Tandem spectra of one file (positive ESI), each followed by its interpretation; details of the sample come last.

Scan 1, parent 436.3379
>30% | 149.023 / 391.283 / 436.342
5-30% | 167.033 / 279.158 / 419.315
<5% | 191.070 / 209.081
Likely formula C26H42O4 ([M+NH4]+, ion C26H46NO4+). Confidence 0.94. RT 5.0 min.
Assigned peaks: 149.023 C8H5O3+; 167.033 C8H7O4+; 191.070 C11H11O3+; 209.081 C11H13O4+; 279.158 C16H23O4+ (loss of C10H23N); 391.283 C24H39O4+ (loss of C2H7N); 419.315 C26H43O4+ (loss of NH3); 436.342 C26H46NO4+ (precursor)

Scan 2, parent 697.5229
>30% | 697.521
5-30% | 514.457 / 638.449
Lipid SM 32:1;O2 (C37H75N2O6P, [M+Na]+); chains and positions are not fixed. Confidence 0.96. RT 5.2 min.
Assigned peaks: 638.449 C34H66NNaO6P+ (loss of C3H9N); 697.521 C37H75N2NaO6P+ (precursor)

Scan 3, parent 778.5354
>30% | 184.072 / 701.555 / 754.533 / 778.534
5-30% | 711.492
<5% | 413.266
Lipid: PC 36:6 (C44H76NO8P, [M+H]+). RT 5.5 min.
Assigned peaks: 184.072 C5H15NO4P+; 711.492 C40H72O8P+ (loss of C4H5N); 778.534 C44H77NO8P+ (precursor)

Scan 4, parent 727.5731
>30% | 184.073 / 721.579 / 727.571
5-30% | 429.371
Lipid: SM 36:3;O2 (C41H79N2O6P, [M+H]+). RT 5.7 min.
Assigned peaks: 184.073 C5H15NO4P+; 429.371 C29H49O2+; 727.571 C41H80N2O6P+ (precursor)

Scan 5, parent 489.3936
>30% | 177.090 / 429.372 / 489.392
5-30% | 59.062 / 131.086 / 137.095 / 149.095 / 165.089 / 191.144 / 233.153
Composition C31H53O4+; not identified further. Confidence 0.98. RT 5.8 min.
Assigned peaks: 131.086 C10H11+; 137.095 C9H13O+; 149.095 C10H13O+; 177.090 C11H13O2+; 191.144 C13H19O+; 233.153 C15H21O2+; 429.372 C29H49O2+ (loss of C2H4O2); 489.392 C31H53O4+ (precursor)

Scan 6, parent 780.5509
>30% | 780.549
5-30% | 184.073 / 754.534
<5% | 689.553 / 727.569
Level 3: PC 36:5 | C44H78NO8P | [M+H]+. RT 5.8 min.
Assigned peaks: 184.073 C5H15NO4P+; 754.534 C42H77NO8P+ (loss of C2H2); 780.549 C44H79NO8P+ (precursor)

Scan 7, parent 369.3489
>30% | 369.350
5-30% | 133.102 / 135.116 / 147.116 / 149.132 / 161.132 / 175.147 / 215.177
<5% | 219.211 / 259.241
Composition C27H45+; not identified further. Confidence 1.00. RT 6.0 min.
Assigned peaks: 133.102 C10H13+; 135.116 C10H15+; 147.116 C11H15+; 149.132 C11H17+; 161.132 C12H17+; 175.147 C13H19+ (loss of C14H26); 215.177 C16H23+ (loss of C11H22); 219.211 C16H27+ (loss of C11H18); 259.241 C19H31+ (loss of C8H14); 369.350 C27H45+ (precursor)

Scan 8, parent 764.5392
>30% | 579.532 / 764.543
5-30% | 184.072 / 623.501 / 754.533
[M+H]+ of PS 34:0, C40H78NO10P (rule-based lipid annotation). Sum composition; the individual chains are not resolved. RT 6.3 min.
Assigned peaks: 579.532 C37H71O4+ (loss of C3H8NO6P); 623.501 C34H72O7P+ (loss of C6H7NO3); 764.543 C40H79NO10P+ (precursor)

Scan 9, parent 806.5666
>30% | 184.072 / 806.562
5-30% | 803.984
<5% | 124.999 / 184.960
PC 38:6, C46H80NO8P, [M+H]+; phosphatidylcholine by its class-specific fragments. Only the total of carbons and double bonds is known. RT 6.3 min.
Assigned peaks: 124.999 C2H6O4P+; 184.072 C5H15NO4P+; 806.562 C46H81NO8P+ (precursor)

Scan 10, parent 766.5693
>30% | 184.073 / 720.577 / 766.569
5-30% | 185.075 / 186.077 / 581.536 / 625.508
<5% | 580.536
ether phosphatidylcholine; PC O-36:5; C44H80NO7P; [M+H]+. RT 6.3 min.
Assigned peaks: 184.073 C5H15NO4P+; 766.569 C44H81NO7P+ (precursor)

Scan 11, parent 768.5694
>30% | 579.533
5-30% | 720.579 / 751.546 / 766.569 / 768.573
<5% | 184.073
Fragments are those of a phosphatidylglycerol (or its isomer BMP). Mass fits PG 34:0, C40H79O10P, as [M+NH4]+. RT 6.3 min.
Assigned peaks: 579.533 C37H71O4+ (loss of C3H12NO6P); 751.546 C40H80O10P+ (loss of NH3)

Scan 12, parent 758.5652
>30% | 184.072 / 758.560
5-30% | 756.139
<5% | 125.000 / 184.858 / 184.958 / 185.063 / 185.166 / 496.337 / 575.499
phosphatidylcholine; PC 34:2; C42H80NO8P; [M+H]+. RT 6.4 min.
Assigned peaks: 125.000 C2H6O4P+; 184.072 C5H15NO4P+; 496.337 C24H51NO7P+; 575.499 C37H67O4+ (loss of C5H14NO4P); 758.560 C42H81NO8P+ (precursor)

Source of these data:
Organism: Homo sapiens
Sample metadata: material: plasma
Dataset: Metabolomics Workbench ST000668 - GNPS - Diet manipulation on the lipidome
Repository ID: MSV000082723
